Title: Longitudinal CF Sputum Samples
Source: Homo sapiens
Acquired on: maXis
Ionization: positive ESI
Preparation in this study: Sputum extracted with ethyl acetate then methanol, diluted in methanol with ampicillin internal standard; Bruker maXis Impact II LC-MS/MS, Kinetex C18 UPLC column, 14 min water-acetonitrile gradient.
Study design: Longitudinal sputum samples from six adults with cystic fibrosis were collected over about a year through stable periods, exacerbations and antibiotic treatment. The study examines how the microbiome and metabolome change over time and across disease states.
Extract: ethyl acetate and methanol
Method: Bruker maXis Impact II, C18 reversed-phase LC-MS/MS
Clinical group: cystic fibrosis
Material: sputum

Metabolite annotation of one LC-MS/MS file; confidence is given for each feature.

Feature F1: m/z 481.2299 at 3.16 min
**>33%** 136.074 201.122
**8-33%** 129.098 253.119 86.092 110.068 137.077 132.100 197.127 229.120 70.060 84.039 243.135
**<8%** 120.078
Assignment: Likely formula C22H32N4O8 ([M+H]+, ion C22H33N4O8+). Likely class: Polypeptides. Confidence 0.94.
Peak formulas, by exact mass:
- 197.127: C10H17N2O2+
- 201.122: C9H17N2O3+
- 253.119: C15H15N3O+•
Candidates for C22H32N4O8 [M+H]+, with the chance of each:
- CC(C)CC(NC(=O)C(N)CC(=O)O)C(=O)NC(Cc1ccc(O)cc1)C(=O)NC(C)C(=O)O (in silico), p=9%
- CCC(C)C(NC(=O)C(N)CC(=O)O)C(=O)NC(Cc1ccc(O)cc1)C(=O)NC(C)C(=O)O (in silico), p=6%
- not listed, p=85%

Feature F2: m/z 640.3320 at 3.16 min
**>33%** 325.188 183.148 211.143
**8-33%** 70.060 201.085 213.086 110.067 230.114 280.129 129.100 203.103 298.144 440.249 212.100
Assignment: Likely formula C28H45N7O10 ([M+H]+, ion C28H46N7O10+). Likely class: Polypeptides. Confidence 0.94.
Peak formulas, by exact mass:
- 183.148: C10H19N2O+
- 203.103: C9H11N6+
- 211.143: C11H19N2O2+
- 213.086: C9H13N2O4+
- 230.114: C10H12N7+
- 298.144: C18H20NO3+

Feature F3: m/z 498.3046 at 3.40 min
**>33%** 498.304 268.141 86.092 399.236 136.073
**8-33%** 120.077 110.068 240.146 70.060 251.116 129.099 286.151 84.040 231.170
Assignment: Likely formula C22H39N7O6 ([M+H]+, ion C22H40N7O6+). Confidence 0.91.
Peak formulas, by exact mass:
- 231.170: C11H23N2O3+
- 286.151: C11H20N5O4+
- 498.304: C22H40N7O6+ (precursor)
Candidates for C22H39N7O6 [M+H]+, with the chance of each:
- CC(C)CC(NC(=O)C(CCCNC(=N)N)NC(=O)C1CCC(=O)N1)C(=O)NC(C(=O)O)C(C)C (in silico), p=12%
- CCC(C)C(NC(=O)C(CCCNC(=N)N)NC(=O)C1CCC(=O)N1)C(=O)NC(C(=O)O)C(C)C (in silico), p=5%
- not listed, p=83%

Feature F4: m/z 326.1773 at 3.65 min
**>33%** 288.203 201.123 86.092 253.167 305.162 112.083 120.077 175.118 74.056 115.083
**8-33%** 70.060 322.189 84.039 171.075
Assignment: No confident match or formula.

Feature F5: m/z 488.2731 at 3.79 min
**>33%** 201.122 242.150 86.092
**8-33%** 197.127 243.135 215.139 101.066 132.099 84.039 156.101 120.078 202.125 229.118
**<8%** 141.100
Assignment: Ion formula C21H38N5O8+; adduct and structure open. Confidence 0.94.
Peak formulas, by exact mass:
- 156.101: C8H14NO2+
- 197.127: C10H17N2O2+
- 201.122: C9H17N2O3+
- 215.139: C10H19N2O3+
- 229.118: C10H17N2O4+
- 243.135: C14H17N3O+•

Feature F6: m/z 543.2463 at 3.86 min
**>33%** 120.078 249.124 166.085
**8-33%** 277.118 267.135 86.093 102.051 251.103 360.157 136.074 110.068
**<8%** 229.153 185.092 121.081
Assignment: Likely formula C27H34N4O8 ([M+H]+, ion C27H35N4O8+). Confidence 0.97.
Peak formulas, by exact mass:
- 166.085: C7H10N4O+•
- 185.092: C8H13N2O3+
- 229.153: C11H21N2O3+
- 249.124: C16H15N3+•
- 267.135: C16H17N3O+•
- 277.118: C14H17N2O4+
Candidates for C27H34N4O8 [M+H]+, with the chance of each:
- CC(O)C(NC(=O)C(CCC(=O)O)NC(=O)C(N)Cc1ccccc1)C(=O)NC(Cc1ccccc1)C(=O)O (in silico), p=16%
- not listed, p=84%

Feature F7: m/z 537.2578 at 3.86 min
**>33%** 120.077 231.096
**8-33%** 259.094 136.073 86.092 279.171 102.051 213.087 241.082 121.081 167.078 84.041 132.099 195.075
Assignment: Ion formula C25H37N4O9+; adduct and structure open. Confidence 0.94.
Peak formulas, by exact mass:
- 213.087: C9H13N2O4+
- 231.096: C9H15N2O5+
- 241.082: C10H13N2O5+
- 259.094: C13H13N3O3+•
- 279.171: C18H21N3+•

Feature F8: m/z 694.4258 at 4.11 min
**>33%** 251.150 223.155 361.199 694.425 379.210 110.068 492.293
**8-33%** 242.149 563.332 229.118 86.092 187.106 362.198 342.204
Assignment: Likely formula C32H55N9O8 ([M+H]+, ion C32H56N9O8+). Confidence 0.91.
Peak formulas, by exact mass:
- 223.155: C11H19N4O+
- 229.118: C10H17N2O4+
- 242.149: C11H20N3O3+
- 251.150: C12H19N4O2+
- 694.425: C32H56N9O8+ (precursor)

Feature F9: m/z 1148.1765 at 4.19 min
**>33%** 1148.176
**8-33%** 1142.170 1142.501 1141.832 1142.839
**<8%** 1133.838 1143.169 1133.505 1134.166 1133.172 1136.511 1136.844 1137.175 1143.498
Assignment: Unknown.

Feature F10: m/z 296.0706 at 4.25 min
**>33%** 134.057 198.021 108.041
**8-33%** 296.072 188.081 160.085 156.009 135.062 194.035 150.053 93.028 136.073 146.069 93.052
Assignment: Neutral formula C12H13N3O4S ([M+H]+); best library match Acetyl-sulfamethoxazole, SMILES CC(=O)Nc1ccc(S(=O)(=O)Nc2cc(C)on2)cc1. Belongs to Benzene and substituted derivatives.
Peak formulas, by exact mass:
- 188.081: C10H10N3O+
- 198.021: C8H8NO3S+ (piece *S(=O)(=O)c1ccc(NC(C)=O)cc1)
- 296.072: C12H14N3O4S+ (precursor)

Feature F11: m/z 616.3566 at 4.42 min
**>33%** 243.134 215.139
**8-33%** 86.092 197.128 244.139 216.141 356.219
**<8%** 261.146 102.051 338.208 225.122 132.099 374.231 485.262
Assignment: Likely formula C28H49N5O10 ([M+H]+, ion C28H50N5O10+). Confidence 0.98.
Peak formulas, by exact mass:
- 197.128: C10H17N2O2+
- 215.139: C10H19N2O3+
- 225.122: C11H17N2O3+
- 243.134: C11H19N2O4+
- 356.219: C19H32O6+•
- 374.231: C22H32NO4+

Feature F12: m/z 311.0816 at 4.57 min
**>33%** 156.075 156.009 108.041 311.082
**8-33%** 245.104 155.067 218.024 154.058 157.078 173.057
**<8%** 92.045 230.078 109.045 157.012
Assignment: Putatively Sulfadimethoxine (C12H14N4O4S, [M+H]+): COc1cc(NS(=O)(=O)c2ccc(N)cc2)nc(OC)n1 Could also be Sulfadoxine (COc1ncnc(NS(=O)(=O)c2ccc(N)cc2)c1OC). Class: Benzene and substituted derivatives.
Peak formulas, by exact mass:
- 156.009: C4H4N4OS+•
- 218.024: C9H6N4OS+•
- 245.104: C12H13N4O2+ (H2O2S lost)
- 311.082: C12H15N4O4S+ (precursor)

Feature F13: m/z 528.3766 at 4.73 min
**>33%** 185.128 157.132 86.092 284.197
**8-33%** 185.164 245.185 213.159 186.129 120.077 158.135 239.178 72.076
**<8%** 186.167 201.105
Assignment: Ion formula C26H50N5O6+; adduct and structure open. Confidence 0.99.
Peak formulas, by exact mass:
- 185.128: C9H17N2O2+
- 185.164: C10H21N2O+
- 213.159: C11H21N2O2+
- 239.178: C18H23+
- 245.185: C12H25N2O3+
- 284.197: C14H26N3O3+

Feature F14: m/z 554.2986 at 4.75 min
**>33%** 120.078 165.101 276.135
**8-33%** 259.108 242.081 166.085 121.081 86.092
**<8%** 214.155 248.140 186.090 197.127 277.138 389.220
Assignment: Likely formula C29H39N5O6 ([M+H]+, ion C29H40N5O6+). Likely class: Polypeptides. Confidence 1.00.
Peak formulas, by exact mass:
- 165.101: C7H11N5+•
- 166.085: C9H12NO2+
- 186.090: C12H12NO+
- 197.127: C10H17N2O2+
- 214.155: C10H20N3O2+
- 242.081: C14H12NO3+
- 259.108: C14H15N2O3+
Candidates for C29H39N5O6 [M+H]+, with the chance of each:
- CC(C)CC(NC(=O)C(CCC(N)=O)NC(=O)C(N)Cc1ccccc1)C(=O)NC(Cc1ccccc1)C(=O)O (in silico), p=11%
- CCC(C)C(NC(=O)C(CCC(N)=O)NC(=O)C(N)Cc1ccccc1)C(=O)NC(Cc1ccccc1)C(=O)O (in silico), p=6%
- not listed, p=83%

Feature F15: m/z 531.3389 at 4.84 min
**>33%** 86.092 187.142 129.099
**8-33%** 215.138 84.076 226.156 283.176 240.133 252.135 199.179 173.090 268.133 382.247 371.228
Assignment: Unknown.

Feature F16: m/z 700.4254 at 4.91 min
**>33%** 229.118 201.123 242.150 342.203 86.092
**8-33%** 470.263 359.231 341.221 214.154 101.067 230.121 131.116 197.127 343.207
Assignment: Ion formula C32H58N7O10+; adduct and structure open. Likely class: Carboxylic acids and derivatives. Confidence 0.91.
Peak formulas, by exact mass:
- 201.123: C9H17N2O3+
- 214.154: C10H20N3O2+
- 242.150: C11H20N3O3+
- 341.221: C21H29N2O2+
- 342.203: C17H24N7O+
- 359.231: C21H31N2O3+
- 470.263: C23H38N2O8+•

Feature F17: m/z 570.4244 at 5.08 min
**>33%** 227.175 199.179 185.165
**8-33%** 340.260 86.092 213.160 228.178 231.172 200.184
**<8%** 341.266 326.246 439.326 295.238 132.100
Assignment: Likely formula C29H55N5O6 ([M+H]+, ion C29H56N5O6+). Confidence 0.99.
Peak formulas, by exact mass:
- 185.165: C10H21N2O+
- 213.160: C11H21N2O2+
- 227.175: C12H23N2O2+
- 231.172: C14H21N3+•

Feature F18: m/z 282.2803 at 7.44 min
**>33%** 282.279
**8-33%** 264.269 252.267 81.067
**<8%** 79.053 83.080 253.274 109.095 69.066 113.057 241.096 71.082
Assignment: Ion formula C18H36NO+; adduct and structure open. Confidence 1.00.
Peak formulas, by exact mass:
- 252.267: C17H34N+ (CH2O lost)
- 264.269: C18H34N+ (H2O lost)
- 282.279: C18H36NO+ (precursor)

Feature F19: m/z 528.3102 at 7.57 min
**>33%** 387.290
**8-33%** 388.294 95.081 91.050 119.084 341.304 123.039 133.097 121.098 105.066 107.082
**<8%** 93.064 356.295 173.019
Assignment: Fragments are those of a lysophosphatidylethanolamine. Mass fits LPE 22:5, C27H46NO7P, as [M+H]+.
Peak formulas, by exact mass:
- 119.084: C9H11+
- 173.019: C3H10O6P+
- 341.304: C21H41O3+
- 356.295: C24H38NO+
- 387.290: C25H39O3+

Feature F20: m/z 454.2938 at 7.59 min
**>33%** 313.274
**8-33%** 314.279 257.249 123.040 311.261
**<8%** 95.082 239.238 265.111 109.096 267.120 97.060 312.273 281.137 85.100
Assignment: LPE 16:0, C21H44NO7P, [M+H]+; lysophosphatidylethanolamine by its class-specific fragments. Branching and the place of the chain on the backbone are not determined.
Peak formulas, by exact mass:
- 313.274: C19H37O3+

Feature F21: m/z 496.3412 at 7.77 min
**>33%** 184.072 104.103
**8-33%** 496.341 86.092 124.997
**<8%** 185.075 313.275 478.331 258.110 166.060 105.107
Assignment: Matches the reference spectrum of LPC 16:0: C24H50NO7P, ion [M+H]+. Class: lysophosphatidylcholine.
Peak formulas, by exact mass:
- 184.072: C5H15NO4P+
- 258.110: C8H21NO6P+
- 496.341: C24H51NO7P+ (precursor)

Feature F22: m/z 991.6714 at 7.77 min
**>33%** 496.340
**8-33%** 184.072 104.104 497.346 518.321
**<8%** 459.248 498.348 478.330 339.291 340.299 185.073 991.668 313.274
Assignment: Ion formula C48H101N2O14P2+; adduct and structure open. Likely class: Glycerophospholipids. Confidence 0.98.
Peak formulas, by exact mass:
- 184.072: C5H15NO4P+
- 518.321: C26H49NO7P+
- 991.668: C48H101N2O14P2+ (precursor)

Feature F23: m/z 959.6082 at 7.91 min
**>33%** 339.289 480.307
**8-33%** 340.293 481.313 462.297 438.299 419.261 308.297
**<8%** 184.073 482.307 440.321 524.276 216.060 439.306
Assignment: Ion formula C46H93N2O14P2+; adduct and structure open. Likely class: Glycerophospholipids. Confidence 0.97.
Peak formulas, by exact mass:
- 184.073: C5H15NO4P+
- 339.289: C21H39O3+
- 438.299: C28H40NO3+

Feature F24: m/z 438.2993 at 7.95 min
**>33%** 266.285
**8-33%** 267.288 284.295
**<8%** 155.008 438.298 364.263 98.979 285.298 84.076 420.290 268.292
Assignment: LPE O-16:1, C21H44NO6P, [M+H]+ (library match). Class: ether lysophosphatidylethanolamine.
Peak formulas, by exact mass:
- 266.285: C18H36N+
- 284.295: C18H38NO+
- 438.298: C21H45NO6P+ (precursor)

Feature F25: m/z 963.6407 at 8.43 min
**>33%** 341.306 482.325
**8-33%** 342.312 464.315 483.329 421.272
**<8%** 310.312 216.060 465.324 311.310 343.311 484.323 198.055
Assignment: Ion formula C46H97N2O14P2+; adduct and structure open. Likely class: Glycerophospholipids. Confidence 0.95.
Peak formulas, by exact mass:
- 464.315: C30H42NO3+
- 482.325: C30H44NO4+

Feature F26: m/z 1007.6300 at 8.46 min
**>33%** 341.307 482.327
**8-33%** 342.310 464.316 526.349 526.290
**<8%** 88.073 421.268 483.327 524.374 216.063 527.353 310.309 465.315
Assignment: Unassigned.

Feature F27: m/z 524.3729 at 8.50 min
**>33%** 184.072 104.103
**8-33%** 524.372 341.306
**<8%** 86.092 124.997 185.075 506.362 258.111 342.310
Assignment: LPC 18:0, C26H54NO7P, [M+H]+ (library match). Belongs to lysophosphatidylcholine.
Peak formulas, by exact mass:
- 184.072: C5H15NO4P+
- 341.306: C24H39N+•
- 524.372: C26H55NO7P+ (precursor)

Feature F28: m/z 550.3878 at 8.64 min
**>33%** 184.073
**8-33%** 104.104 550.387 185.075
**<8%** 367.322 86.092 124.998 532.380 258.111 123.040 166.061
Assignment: LPC 20:1, C28H56NO7P, [M+H]+ (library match). Compound class: lysophosphatidylcholine.
Peak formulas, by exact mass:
- 184.073: C5H15NO4P+
- 550.387: C28H57NO7P+ (precursor)

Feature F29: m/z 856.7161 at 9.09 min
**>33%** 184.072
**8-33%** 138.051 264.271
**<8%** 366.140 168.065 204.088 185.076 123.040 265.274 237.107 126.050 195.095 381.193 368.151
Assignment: ether phosphatidylcholine; PC O-42:2; C50H98NO7P; [M+H]+.
Peak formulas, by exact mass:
- 168.065: C8H10NO3+
- 184.072: C5H15NO4P+

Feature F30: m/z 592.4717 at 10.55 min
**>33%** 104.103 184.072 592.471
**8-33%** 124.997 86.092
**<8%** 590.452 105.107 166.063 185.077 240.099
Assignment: Lipid LPC O-24:1 (C32H66NO6P, [M+H]+), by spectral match. Belongs to ether lysophosphatidylcholine.
Peak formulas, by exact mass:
- 166.063: C5H13NO3P+
- 184.072: C5H15NO4P+
- 592.471: C32H67NO6P+ (precursor)

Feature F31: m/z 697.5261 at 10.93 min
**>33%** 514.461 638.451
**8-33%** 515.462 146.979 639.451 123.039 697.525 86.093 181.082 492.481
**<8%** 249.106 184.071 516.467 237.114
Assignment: Likely formula C37H75N2O6P ([M+Na]+, ion C37H75N2NaO6P+). Confidence 0.93.
Peak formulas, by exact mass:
- 514.461: C34H60NO2+
- 638.451: C34H66NNaO6P+ (C3H9N lost)
- 697.525: C37H75N2NaO6P+ (precursor)

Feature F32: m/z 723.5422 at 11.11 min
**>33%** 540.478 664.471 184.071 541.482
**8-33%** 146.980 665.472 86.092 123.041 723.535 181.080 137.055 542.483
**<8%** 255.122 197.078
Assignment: Likely formula C39H77N2O6P ([M+Na]+, ion C39H77N2NaO6P+). Likely class: Sphingolipids. Confidence 0.94.
Peak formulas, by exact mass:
- 123.041: C5H8NaO2+
- 723.535: C39H77N2NaO6P+ (precursor)

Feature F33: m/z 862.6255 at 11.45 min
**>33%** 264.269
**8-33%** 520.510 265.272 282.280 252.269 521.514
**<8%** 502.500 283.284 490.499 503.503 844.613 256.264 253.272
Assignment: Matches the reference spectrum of Hex2Cer 18:1;O2/16:0: C46H87NO13, ion [M+H]+. Compound class: dihexosylceramide.
Peak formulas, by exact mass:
- 252.269: C17H34N+
- 520.510: C34H66NO2+
- 844.613: C46H86NO12+ (H2O lost)
